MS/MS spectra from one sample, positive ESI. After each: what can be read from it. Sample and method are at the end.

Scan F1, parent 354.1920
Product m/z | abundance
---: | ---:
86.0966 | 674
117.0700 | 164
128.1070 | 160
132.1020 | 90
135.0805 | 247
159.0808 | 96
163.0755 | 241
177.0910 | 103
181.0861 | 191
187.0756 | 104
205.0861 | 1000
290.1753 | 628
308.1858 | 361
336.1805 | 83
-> Likely formula C18H27NO6 ([M+H]+, ion C18H28NO6+). Likely class: Carboxylic acids and derivatives. Retention time: 445 s.
Fragment ions: 336.1805 C18H26NO5+; 308.1858 C17H26NO4+; 290.1753 C17H24NO3+; 205.0861 C12H13O3+; 187.0756 C12H11O2+; 181.0861 C10H13O3+; 177.0910 C11H13O2+; 163.0755 C10H11O2+; 159.0808 C11H11O+; 135.0805 C9H11O+; 132.1020 C6H14NO2+; 128.1070 C7H14NO+; 117.0700 C9H9+; 86.0966 C5H12N+
Chance of each structure for C18H27NO6 [M+H]+: CCC(C)C(NC(=O)CC1CCC(=O)C1CC=CCC(=O)O)C(=O)O (0.47); not listed (0.53)

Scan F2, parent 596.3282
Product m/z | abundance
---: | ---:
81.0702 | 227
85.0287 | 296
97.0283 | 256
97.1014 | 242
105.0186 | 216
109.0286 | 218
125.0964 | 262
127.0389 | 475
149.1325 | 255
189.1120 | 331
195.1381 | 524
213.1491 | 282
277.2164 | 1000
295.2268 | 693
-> Likely formula C27H46O13 ([M+NH4]+, ion C27H50NO13+). Retention time: 512 s.
Fragment ions: 295.2268 C18H31O3+; 277.2164 C18H29O2+; 213.1491 C12H21O3+; 195.1381 C12H19O2+; 189.1120 C9H17O4+; 149.1325 C11H17+; 127.0389 C6H7O3+; 125.0964 C8H13O+; 109.0286 C6H5O2+; 105.0186 C3H5O4+; 97.1014 C7H13+; 97.0283 C5H5O2+; 85.0287 C4H5O2+; 81.0702 C6H9+

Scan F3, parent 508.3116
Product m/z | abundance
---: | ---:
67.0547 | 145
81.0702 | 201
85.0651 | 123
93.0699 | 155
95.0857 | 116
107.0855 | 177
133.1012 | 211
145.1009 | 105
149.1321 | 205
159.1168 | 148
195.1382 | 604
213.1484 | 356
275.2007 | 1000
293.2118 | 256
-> Likely formula C24H42O10 ([M+NH4]+, ion C24H46NO10+). Likely class: Fatty Acyls. Retention time: 475 s.
Fragment ions: 275.2007 C18H27O2+; 213.1484 C12H21O3+; 195.1382 C12H19O2+; 159.1168 C12H15+; 149.1321 C11H17+; 145.1009 C11H13+; 133.1012 C10H13+; 107.0855 C8H11+; 95.0857 C7H11+; 93.0699 C7H9+; 85.0651 C5H9O+; 81.0702 C6H9+; 67.0547 C5H7+

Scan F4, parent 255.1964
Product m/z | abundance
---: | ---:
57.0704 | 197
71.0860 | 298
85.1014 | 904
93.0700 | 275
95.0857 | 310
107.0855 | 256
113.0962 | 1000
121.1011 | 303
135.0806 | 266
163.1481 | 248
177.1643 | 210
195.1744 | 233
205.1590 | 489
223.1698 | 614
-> Ion formula C15H27O3+; adduct and structure open. Retention time: 506 s.
Fragment ions: 223.1698 C14H23O2+; 205.1590 C14H21O+; 195.1744 C13H23O+; 177.1643 C13H21+; 163.1481 C12H19+; 135.0806 C9H11O+; 121.1011 C9H13+; 113.0962 C7H13O+; 107.0855 C8H11+; 95.0857 C7H11+; 93.0700 C7H9+; 85.1014 C6H13+; 71.0860 C5H11+; 57.0704 C4H9+

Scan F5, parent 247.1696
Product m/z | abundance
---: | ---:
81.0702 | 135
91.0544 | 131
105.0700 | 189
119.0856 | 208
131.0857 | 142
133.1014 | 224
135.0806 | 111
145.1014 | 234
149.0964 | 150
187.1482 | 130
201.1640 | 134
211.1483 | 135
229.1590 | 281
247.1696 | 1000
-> Ion formula C16H23O2+; adduct and structure open. Retention time: 447 s.
Fragment ions: 247.1696 C16H23O2+ precursor; 229.1590 C16H21O+; 211.1483 C16H19+; 201.1640 C15H21+; 187.1482 C14H19+; 149.0964 C10H13O+; 145.1014 C11H13+; 135.0806 C9H11O+; 133.1014 C10H13+; 131.0857 C10H11+; 119.0856 C9H11+; 105.0700 C8H9+; 91.0544 C7H7+; 81.0702 C6H9+

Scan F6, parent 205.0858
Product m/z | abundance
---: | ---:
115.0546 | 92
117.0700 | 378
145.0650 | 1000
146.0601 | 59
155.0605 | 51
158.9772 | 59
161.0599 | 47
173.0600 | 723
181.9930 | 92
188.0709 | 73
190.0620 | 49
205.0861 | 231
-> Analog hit: Sinapyl alcohol | COc1cc(C=CCO)cc(OC)c1O | [M+H-H2O]+ | delta +12.0000 | +C. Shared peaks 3, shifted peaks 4. Ion formula C12H13O3+. The scaffold is a hypothesis. Retention time: 484 s.
Fragment ions: 205.0861 C12H13O3+ precursor; 173.0600 C11H9O2+; 161.0599 C10H9O2+; 145.0650 C10H9O+; 117.0700 C9H9+; 115.0546 C9H7+

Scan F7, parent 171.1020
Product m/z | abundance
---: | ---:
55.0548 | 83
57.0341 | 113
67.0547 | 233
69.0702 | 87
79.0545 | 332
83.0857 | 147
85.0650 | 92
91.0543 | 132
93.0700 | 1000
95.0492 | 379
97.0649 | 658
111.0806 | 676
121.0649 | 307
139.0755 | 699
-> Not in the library, but it fragments like Methyl jasmonate (CCC=CCC1C(=O)CCC1CC(=O)OC) offset by -54.0470 = -C4H6. 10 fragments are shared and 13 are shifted. Formula C9H14O3, [M+H]+. The formula is firmer than the structure. Retention time: 489 s.
Fragment ions: 139.0755 C8H11O2+; 121.0649 C8H9O+; 111.0806 C7H11O+; 97.0649 C6H9O+; 95.0492 C6H7O+; 93.0700 C7H9+; 91.0543 C7H7+; 85.0650 C5H9O+; 83.0857 C6H11+; 79.0545 C6H7+; 69.0702 C5H9+; 67.0547 C5H7+; 57.0341 C3H5O+; 55.0548 C4H7+

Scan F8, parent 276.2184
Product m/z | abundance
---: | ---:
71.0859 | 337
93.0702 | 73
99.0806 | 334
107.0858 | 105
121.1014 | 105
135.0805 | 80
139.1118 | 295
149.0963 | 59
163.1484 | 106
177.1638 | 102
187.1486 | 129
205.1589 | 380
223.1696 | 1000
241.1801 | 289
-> Best ion formula, uncertain: C14H30NO4+. Retention time: 497 s.
Fragment ions: 241.1801 C14H25O3+; 223.1696 C14H23O2+; 205.1589 C14H21O+; 187.1486 C14H19+; 177.1638 C13H21+; 163.1484 C12H19+; 149.0963 C10H13O+; 139.1118 C9H15O+; 135.0805 C9H11O+; 121.1014 C9H13+; 107.0858 C8H11+; 99.0806 C6H11O+; 93.0702 C7H9+; 71.0859 C5H11+

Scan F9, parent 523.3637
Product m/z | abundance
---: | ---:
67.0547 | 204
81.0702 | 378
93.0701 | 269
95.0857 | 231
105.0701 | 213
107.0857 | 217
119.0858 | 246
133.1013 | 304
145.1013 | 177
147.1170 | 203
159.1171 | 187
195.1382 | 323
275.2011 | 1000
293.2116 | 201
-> Best ion formula, uncertain: C30H51O7+. Retention time: 523 s.
Fragment ions: 293.2116 C18H29O3+; 275.2011 C18H27O2+; 195.1382 C12H19O2+; 159.1171 C12H15+; 147.1170 C11H15+; 145.1013 C11H13+; 133.1013 C10H13+; 119.0858 C9H11+; 107.0857 C8H11+; 105.0701 C8H9+; 95.0857 C7H11+; 93.0701 C7H9+; 81.0702 C6H9+; 67.0547 C5H7+

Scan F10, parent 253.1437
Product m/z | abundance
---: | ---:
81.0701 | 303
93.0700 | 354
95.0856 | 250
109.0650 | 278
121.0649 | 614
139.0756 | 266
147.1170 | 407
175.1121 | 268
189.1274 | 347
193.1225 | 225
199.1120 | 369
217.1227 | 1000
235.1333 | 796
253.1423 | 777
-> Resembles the [M+H]+ spectrum of Burrodin (C=C1C(=O)OC2CC(C)C3C(O)CC(=O)C3(C)CC12, m/z 265.1434); the precursor differs by -C. 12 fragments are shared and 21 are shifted. So [M+H]+ of C14H20O4. The formula is firmer than the structure. Retention time: 432 s.
Fragment ions: 253.1423 C14H21O4+ precursor; 235.1333 C14H19O3+; 217.1227 C14H17O2+; 199.1120 C14H15O+; 193.1225 C12H17O2+; 189.1274 C13H17O+; 175.1121 C12H15O+; 147.1170 C11H15+; 121.0649 C8H9O+; 109.0650 C7H9O+; 95.0856 C7H11+; 93.0700 C7H9+; 81.0701 C6H9+

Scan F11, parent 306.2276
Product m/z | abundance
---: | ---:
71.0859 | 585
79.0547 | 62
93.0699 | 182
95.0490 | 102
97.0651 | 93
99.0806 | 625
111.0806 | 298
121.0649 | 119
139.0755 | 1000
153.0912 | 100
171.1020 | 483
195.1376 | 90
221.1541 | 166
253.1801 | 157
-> Likely formula C15H28O5 ([M+NH4]+, ion C15H32NO5+). Retention time: 490 s.
Fragment ions: 253.1801 C15H25O3+; 221.1541 C14H21O2+; 195.1376 C12H19O2+; 153.0912 C9H13O2+; 139.0755 C8H11O2+; 121.0649 C8H9O+; 111.0806 C7H11O+; 99.0806 C6H11O+; 97.0651 C6H9O+; 95.0490 C6H7O+; 93.0699 C7H9+; 79.0547 C6H7+; 71.0859 C5H11+

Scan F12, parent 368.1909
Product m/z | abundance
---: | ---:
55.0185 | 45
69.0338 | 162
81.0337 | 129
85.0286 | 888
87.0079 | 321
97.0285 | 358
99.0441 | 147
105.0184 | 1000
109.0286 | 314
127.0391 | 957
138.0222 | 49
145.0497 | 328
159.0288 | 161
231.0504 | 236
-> Likely formula C15H26O9 ([M+NH4]+, ion C15H30NO9+). Likely class: Fatty Acyls. Retention time: 445 s.
Fragment ions: 159.0288 C6H7O5+; 145.0497 C6H9O4+; 127.0391 C6H7O3+; 109.0286 C6H5O2+; 105.0184 C3H5O4+; 99.0441 C5H7O2+; 97.0285 C5H5O2+; 87.0079 C3H3O3+; 85.0286 C4H5O2+; 81.0337 C5H5O+; 69.0338 C4H5O+; 55.0185 C3H3O+
Chance of each structure for C15H26O9 [M+NH4]+: CCCCCCOC1OC(COC(=O)CC(=O)O)C(O)C(O)C1O (in silico) (0.18); not listed (0.82)

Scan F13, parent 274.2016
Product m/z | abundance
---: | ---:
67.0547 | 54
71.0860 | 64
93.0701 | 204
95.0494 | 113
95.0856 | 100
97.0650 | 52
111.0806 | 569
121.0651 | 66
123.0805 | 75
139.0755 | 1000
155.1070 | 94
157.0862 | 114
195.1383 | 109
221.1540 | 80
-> Ion formula C14H28NO4+; adduct and structure open. Retention time: 485 s.
Fragment ions: 221.1540 C14H21O2+; 195.1383 C12H19O2+; 157.0862 C8H13O3+; 155.1070 C9H15O2+; 139.0755 C8H11O2+; 123.0805 C8H11O+; 121.0651 C8H9O+; 111.0806 C7H11O+; 97.0650 C6H9O+; 95.0856 C7H11+; 95.0494 C6H7O+; 93.0701 C7H9+; 71.0860 C5H11+; 67.0547 C5H7+

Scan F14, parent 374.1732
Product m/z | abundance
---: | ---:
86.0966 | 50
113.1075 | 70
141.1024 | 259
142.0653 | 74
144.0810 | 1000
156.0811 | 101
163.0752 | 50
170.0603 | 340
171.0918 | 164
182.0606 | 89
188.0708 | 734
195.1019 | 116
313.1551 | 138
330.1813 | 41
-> Likely formula C19H23N3O5 ([M+H]+, ion C19H24N3O5+). Retention time: 427 s.
Fragment ions: 330.1813 C18H24N3O3+; 313.1551 C18H21N2O3+; 195.1019 C11H15O3+; 188.0708 C11H10NO2+; 182.0606 C12H8NO+; 171.0918 C11H11N2+; 170.0603 C11H8NO+; 163.0752 C10H11O2+; 156.0811 C11H10N+; 144.0810 C10H10N+; 142.0653 C10H8N+; 141.1024 C7H13N2O+; 113.1075 C6H13N2+; 86.0966 C5H12N+

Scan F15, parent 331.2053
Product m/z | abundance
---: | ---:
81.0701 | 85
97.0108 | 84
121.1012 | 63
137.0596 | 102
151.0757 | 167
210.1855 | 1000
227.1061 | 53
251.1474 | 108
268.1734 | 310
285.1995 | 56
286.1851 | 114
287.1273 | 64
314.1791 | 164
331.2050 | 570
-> Ion formula C16H31N2O3S+; adduct and structure open. Likely class: Carboxylic acids and derivatives. Retention time: 459 s.
Fragment ions: 331.2050 C16H31N2O3S+ precursor; 314.1791 C16H28NO3S+; 285.1995 C15H29N2OS+; 268.1734 C15H26NOS+; 251.1474 C15H23OS+; 210.1855 C13H24NO+; 151.0757 C9H11O2+; 137.0596 C8H9O2+; 121.1012 C9H13+; 97.0108 C5H5S+; 81.0701 C6H9+

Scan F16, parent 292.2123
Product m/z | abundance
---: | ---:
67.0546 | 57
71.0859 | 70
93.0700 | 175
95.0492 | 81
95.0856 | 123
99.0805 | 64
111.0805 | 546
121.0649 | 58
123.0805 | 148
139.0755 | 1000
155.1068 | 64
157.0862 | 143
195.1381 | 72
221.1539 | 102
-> Likely formula C14H26O5 ([M+NH4]+, ion C14H30NO5+). Retention time: 415 s.
Fragment ions: 221.1539 C14H21O2+; 195.1381 C12H19O2+; 157.0862 C8H13O3+; 155.1068 C9H15O2+; 139.0755 C8H11O2+; 123.0805 C8H11O+; 121.0649 C8H9O+; 111.0805 C7H11O+; 99.0805 C6H11O+; 95.0856 C7H11+; 95.0492 C6H7O+; 93.0700 C7H9+; 71.0859 C5H11+; 67.0546 C5H7+
Chance of each structure for C14H26O5 [M+NH4]+: CCCCCC(O)C1CC(O)C(CCCC(=O)O)O1 (0.15); not listed (0.85)

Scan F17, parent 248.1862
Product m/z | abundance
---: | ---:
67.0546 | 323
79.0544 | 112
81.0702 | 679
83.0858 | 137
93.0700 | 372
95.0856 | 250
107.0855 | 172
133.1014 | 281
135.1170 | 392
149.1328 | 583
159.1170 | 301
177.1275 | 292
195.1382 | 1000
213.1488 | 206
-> Likely formula C12H22O4 ([M+NH4]+, ion C12H26NO4+). Retention time: 411 s.
Fragment ions: 213.1488 C12H21O3+; 195.1382 C12H19O2+; 177.1275 C12H17O+; 159.1170 C12H15+; 149.1328 C11H17+; 135.1170 C10H15+; 133.1014 C10H13+; 107.0855 C8H11+; 95.0856 C7H11+; 93.0700 C7H9+; 83.0858 C6H11+; 81.0702 C6H9+; 79.0544 C6H7+; 67.0546 C5H7+

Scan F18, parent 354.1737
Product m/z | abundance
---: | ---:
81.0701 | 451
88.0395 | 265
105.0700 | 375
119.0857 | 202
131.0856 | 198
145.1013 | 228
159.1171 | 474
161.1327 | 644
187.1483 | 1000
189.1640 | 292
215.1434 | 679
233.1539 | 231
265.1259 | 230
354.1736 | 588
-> Likely formula C18H27NO4S ([M+H]+, ion C18H28NO4S+). Likely class: Prenol lipids. Retention time: 467 s.
Fragment ions: 354.1736 C18H28NO4S+ precursor; 265.1259 C15H21O2S+; 233.1539 C15H21O2+; 215.1434 C15H19O+; 189.1640 C14H21+; 187.1483 C14H19+; 161.1327 C12H17+; 159.1171 C12H15+; 145.1013 C11H13+; 131.0856 C10H11+; 119.0857 C9H11+; 105.0700 C8H9+; 88.0395 C3H6NO2+; 81.0701 C6H9+
Chance of each structure for C18H27NO4S [M+H]+: C=C1CCCC2(C)CC3OC(=O)C(CSCC(N)C(=O)O)C3CC12 (0.30); CC1=CC2OC(=O)C(CSCC(N)C(=O)O)C2CCC(C)=CCC1 (0.28); not listed (0.42)

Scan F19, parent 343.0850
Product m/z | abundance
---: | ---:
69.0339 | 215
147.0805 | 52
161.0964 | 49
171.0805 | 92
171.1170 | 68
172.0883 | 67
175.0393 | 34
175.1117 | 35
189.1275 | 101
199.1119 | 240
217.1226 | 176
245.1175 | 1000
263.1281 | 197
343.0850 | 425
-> Likely formula C15H18O7S ([M+H]+, ion C15H19O7S+). Retention time: 527 s.
Fragment ions: 343.0850 C15H19O7S+ precursor; 263.1281 C15H19O4+; 245.1175 C15H17O3+; 217.1226 C14H17O2+; 199.1119 C14H15O+; 189.1275 C13H17O+; 171.1170 C13H15+; 171.0805 C12H11O+; 161.0964 C11H13O+; 147.0805 C10H11O+; 69.0339 C4H5O+
Chance of each structure for C15H18O7S [M+H]+: 8-deacetylmatricarin-8-sulfate, CC1=CC(=O)C2=C(C)CC(OS(=O)(=O)O)C3C(C)C(=O)OC3C12 (0.14); not listed (0.86)

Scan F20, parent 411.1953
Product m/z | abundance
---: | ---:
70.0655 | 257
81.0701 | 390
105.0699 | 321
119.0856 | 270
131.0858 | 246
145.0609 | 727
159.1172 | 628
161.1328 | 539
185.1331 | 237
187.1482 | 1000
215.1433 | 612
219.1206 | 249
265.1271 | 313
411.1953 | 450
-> Likely formula C20H30N2O5S ([M+H]+, ion C20H31N2O5S+). Retention time: 430 s.
Fragment ions: 411.1953 C20H31N2O5S+ precursor; 219.1206 C14H19S+; 215.1433 C15H19O+; 187.1482 C14H19+; 185.1331 C14H17+; 161.1328 C12H17+; 159.1172 C12H15+; 145.0609 C5H9N2O3+; 131.0858 C10H11+; 119.0856 C9H11+; 105.0699 C8H9+; 81.0701 C6H9+; 70.0655 C4H8N+
Chance of each structure for C20H30N2O5S [M+H]+: CC1=CC2OC(=O)C(CSCC(N)C(=O)NCC(=O)O)C2CCC(C)=CCC1 (in silico) (0.11); not listed (0.89)

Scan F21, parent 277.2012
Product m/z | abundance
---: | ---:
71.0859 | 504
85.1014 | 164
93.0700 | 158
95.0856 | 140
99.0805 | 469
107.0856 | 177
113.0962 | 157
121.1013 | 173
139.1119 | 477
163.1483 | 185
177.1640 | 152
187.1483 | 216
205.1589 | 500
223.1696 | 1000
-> Likely formula C14H28O5 ([M+H]+, ion C14H29O5+). Retention time: 434 s.
Fragment ions: 223.1696 C14H23O2+; 205.1589 C14H21O+; 187.1483 C14H19+; 177.1640 C13H21+; 163.1483 C12H19+; 139.1119 C9H15O+; 121.1013 C9H13+; 113.0962 C7H13O+; 107.0856 C8H11+; 99.0805 C6H11O+; 95.0856 C7H11+; 93.0700 C7H9+; 85.1014 C6H13+; 71.0859 C5H11+

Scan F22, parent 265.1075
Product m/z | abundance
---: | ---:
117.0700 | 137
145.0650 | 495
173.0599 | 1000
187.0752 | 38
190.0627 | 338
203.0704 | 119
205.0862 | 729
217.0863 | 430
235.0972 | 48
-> Ion formula C14H17O5+; adduct and structure open. Retention time: 483 s.
Fragment ions: 235.0972 C13H15O4+; 217.0863 C13H13O3+; 205.0862 C12H13O3+; 203.0704 C12H11O3+; 190.0627 C11H10O3+•; 173.0599 C11H9O2+; 145.0650 C10H9O+; 117.0700 C9H9+

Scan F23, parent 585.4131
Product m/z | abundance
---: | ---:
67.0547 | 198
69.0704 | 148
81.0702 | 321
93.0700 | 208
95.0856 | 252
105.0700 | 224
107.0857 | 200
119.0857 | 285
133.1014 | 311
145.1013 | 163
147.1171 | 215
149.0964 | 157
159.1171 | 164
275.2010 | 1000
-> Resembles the [M+H-H2O]+ spectrum of alisol A 24-acetate (CC(=O)OC(C(O)CC(C)C1=C2CC(O)C3C4(C)CCC(=O)C(C)(C)C4CCC3(C)C2(C)CC1)C(C)(C)O, m/z 515.3731); the precursor differs by +C4H6O. (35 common, 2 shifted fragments) That gives C36H57O6+. Treat the relationship as a lead only. Retention time: 527 s.
Fragment ions: 159.1171 C12H15+; 149.0964 C10H13O+; 147.1171 C11H15+; 145.1013 C11H13+; 133.1014 C10H13+; 119.0857 C9H11+; 107.0857 C8H11+; 105.0700 C8H9+; 95.0856 C7H11+; 93.0700 C7H9+; 81.0702 C6H9+; 69.0704 C5H9+; 67.0547 C5H7+

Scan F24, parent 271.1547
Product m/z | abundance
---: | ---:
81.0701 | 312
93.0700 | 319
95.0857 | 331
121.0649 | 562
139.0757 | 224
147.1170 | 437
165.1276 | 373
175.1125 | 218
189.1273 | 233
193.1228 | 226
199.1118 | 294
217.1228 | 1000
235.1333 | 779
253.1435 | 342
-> Ion formula C14H23O5+; adduct and structure open. Retention time: 432 s.
Fragment ions: 253.1435 C14H21O4+; 235.1333 C14H19O3+; 217.1228 C14H17O2+; 199.1118 C14H15O+; 193.1228 C12H17O2+; 189.1273 C13H17O+; 175.1125 C12H15O+; 165.1276 C11H17O+; 147.1170 C11H15+; 139.0757 C8H11O2+; 121.0649 C8H9O+; 95.0857 C7H11+; 93.0700 C7H9+; 81.0701 C6H9+

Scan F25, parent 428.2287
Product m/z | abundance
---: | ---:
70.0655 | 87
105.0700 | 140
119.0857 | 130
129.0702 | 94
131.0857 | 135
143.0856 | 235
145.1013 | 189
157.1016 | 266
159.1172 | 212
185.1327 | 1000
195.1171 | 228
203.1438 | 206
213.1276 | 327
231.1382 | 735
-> Likely formula C21H30O8 ([M+NH4]+, ion C21H34NO8+). Likely class: Prenol lipids. Retention time: 453 s.
Fragment ions: 231.1382 C15H19O2+; 213.1276 C15H17O+; 203.1438 C14H19O+; 195.1171 C15H15+; 185.1327 C14H17+; 159.1172 C12H15+; 157.1016 C12H13+; 145.1013 C11H13+; 143.0856 C11H11+; 131.0857 C10H11+; 129.0702 C10H9+; 119.0857 C9H11+; 105.0700 C8H9+

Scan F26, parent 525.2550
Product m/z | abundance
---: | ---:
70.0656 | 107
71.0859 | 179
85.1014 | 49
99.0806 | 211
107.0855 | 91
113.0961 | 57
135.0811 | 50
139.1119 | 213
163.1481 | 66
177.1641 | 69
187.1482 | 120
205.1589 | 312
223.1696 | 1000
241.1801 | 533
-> Formula only (level 4): C23H40O13, [M+H]+. Retention time: 426 s.
Fragment ions: 241.1801 C14H25O3+; 223.1696 C14H23O2+; 205.1589 C14H21O+; 187.1482 C14H19+; 177.1641 C13H21+; 163.1481 C12H19+; 139.1119 C9H15O+; 135.0811 C9H11O+; 113.0961 C7H13O+; 107.0855 C8H11+; 99.0806 C6H11O+; 85.1014 C6H13+; 71.0859 C5H11+

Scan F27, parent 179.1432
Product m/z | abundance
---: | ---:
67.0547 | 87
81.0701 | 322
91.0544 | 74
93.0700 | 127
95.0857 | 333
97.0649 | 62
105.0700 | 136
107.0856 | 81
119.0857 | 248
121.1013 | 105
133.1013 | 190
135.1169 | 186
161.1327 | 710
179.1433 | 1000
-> Level 3: related to the [M+H-2H2O]+ ion of 12-Hydroxy lauric acid, O=C(O)CCCCCCCCCCCO, with -H2 (-2.0157 Da). 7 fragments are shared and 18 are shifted. Ion formula C12H19O+. The formula is firmer than the structure. Retention time: 557 s.
Fragment ions: 179.1433 C12H19O+ precursor; 161.1327 C12H17+; 135.1169 C10H15+; 133.1013 C10H13+; 121.1013 C9H13+; 119.0857 C9H11+; 107.0856 C8H11+; 105.0700 C8H9+; 97.0649 C6H9O+; 95.0857 C7H11+; 93.0700 C7H9+; 91.0544 C7H7+; 81.0701 C6H9+; 67.0547 C5H7+

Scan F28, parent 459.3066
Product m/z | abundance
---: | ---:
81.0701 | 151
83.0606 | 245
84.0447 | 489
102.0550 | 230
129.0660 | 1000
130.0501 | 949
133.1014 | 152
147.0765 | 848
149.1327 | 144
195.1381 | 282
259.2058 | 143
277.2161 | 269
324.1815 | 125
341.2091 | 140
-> Likely formula C23H42N2O7 ([M+H]+, ion C23H43N2O7+). Likely class: Carboxylic acids and derivatives. Retention time: 469 s.
Fragment ions: 277.2161 C18H29O2+; 195.1381 C12H19O2+; 149.1327 C11H17+; 147.0765 C5H11N2O3+; 133.1014 C10H13+; 130.0501 C5H8NO3+; 129.0660 C5H9N2O2+; 102.0550 C4H8NO2+; 84.0447 C4H6NO+; 83.0606 C4H7N2+; 81.0701 C6H9+

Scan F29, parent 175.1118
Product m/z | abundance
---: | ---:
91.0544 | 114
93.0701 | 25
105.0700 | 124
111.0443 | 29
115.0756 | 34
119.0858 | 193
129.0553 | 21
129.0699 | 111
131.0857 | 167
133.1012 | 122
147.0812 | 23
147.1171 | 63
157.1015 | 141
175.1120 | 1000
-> Ion formula C12H15O+; adduct and structure open. Retention time: 456 s.
Fragment ions: 175.1120 C12H15O+ precursor; 157.1015 C12H13+; 147.1171 C11H15+; 147.0812 C10H11O+; 133.1012 C10H13+; 131.0857 C10H11+; 129.0699 C10H9+; 119.0858 C9H11+; 105.0700 C8H9+; 93.0701 C7H9+; 91.0544 C7H7+

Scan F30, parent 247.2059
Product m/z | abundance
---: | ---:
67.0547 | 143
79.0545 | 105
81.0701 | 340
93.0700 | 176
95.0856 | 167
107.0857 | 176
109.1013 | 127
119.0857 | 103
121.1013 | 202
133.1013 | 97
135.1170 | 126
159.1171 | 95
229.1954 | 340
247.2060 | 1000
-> Ion formula C17H27O+; adduct and structure open. Retention time: 522 s.
Fragment ions: 247.2060 C17H27O+ precursor; 229.1954 C17H25+; 159.1171 C12H15+; 135.1170 C10H15+; 133.1013 C10H13+; 121.1013 C9H13+; 119.0857 C9H11+; 109.1013 C8H13+; 107.0857 C8H11+; 95.0856 C7H11+; 93.0700 C7H9+; 81.0701 C6H9+; 79.0545 C6H7+; 67.0547 C5H7+

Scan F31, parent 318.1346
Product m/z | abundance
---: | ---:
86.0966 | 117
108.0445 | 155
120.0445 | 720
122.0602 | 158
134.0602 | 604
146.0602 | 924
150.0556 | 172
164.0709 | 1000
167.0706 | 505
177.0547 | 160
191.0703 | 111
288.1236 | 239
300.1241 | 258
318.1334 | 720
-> Likely formula C17H19NO5 ([M+H]+, ion C17H20NO5+). Retention time: 493 s.
Fragment ions: 318.1334 C17H20NO5+ precursor; 300.1241 C17H18NO4+; 288.1236 C16H18NO4+; 191.0703 C11H11O3+; 177.0547 C10H9O3+; 167.0706 C9H11O3+; 164.0709 C9H10NO2+; 150.0556 C8H8NO2+; 146.0602 C9H8NO+; 134.0602 C8H8NO+; 122.0602 C7H8NO+; 120.0445 C7H6NO+; 108.0445 C6H6NO+; 86.0966 C5H12N+

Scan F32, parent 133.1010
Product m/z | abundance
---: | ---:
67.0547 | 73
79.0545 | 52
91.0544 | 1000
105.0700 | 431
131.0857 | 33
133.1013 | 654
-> Ion formula C10H13+; adduct and structure open. Retention time: 548 s.
Fragment ions: 133.1013 C10H13+ precursor; 105.0700 C8H9+; 91.0544 C7H7+; 79.0545 C6H7+; 67.0547 C5H7+

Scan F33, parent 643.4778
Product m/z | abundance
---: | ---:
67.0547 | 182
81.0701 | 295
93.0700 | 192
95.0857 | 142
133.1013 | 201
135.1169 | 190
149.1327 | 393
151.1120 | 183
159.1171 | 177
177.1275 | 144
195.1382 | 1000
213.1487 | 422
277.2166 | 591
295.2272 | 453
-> Ion formula C36H67O9+; adduct and structure open. This ion alone may not settle the call. Retention time: 548 s.
Fragment ions: 295.2272 C18H31O3+; 277.2166 C18H29O2+; 213.1487 C12H21O3+; 195.1382 C12H19O2+; 177.1275 C12H17O+; 159.1171 C12H15+; 151.1120 C10H15O+; 149.1327 C11H17+; 135.1169 C10H15+; 133.1013 C10H13+; 95.0857 C7H11+; 93.0700 C7H9+; 81.0701 C6H9+; 67.0547 C5H7+

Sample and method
Sample origin: Bacteroides thetaiotaomicron
MS platform: Q Exactive
Preparation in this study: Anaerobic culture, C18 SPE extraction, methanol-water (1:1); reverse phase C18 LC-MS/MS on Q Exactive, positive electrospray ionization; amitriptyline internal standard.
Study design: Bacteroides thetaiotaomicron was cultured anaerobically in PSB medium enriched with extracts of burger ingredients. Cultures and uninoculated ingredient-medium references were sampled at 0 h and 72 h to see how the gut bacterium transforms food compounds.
Medium: PSB
Extract: C18 SPE, methanol-water (1:1)
Strain: VPI-5482
Treatment: Lettuce extract
Method: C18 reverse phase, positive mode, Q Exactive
Time: 0 h
Dataset: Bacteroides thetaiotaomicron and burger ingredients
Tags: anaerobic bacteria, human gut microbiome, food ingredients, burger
